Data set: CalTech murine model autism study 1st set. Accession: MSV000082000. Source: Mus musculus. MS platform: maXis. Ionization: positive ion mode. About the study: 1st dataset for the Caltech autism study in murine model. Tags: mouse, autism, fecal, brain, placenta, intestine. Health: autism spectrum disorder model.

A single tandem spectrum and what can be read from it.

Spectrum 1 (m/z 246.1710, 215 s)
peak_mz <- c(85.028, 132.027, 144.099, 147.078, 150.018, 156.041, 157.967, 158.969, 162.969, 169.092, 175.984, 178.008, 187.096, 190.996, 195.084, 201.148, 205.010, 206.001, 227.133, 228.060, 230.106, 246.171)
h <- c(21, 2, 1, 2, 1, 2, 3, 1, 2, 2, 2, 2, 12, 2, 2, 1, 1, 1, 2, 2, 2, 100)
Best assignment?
Ion formula C12H24NO4+; adduct and structure open. Estimated probability 0.91.
Assigned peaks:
- 85.028: C4H5O2+
- 187.096: C9H15O4+ loss of C3H9N
- 201.148: C11H21O3+ loss of CH3NO
- 246.171: precursor
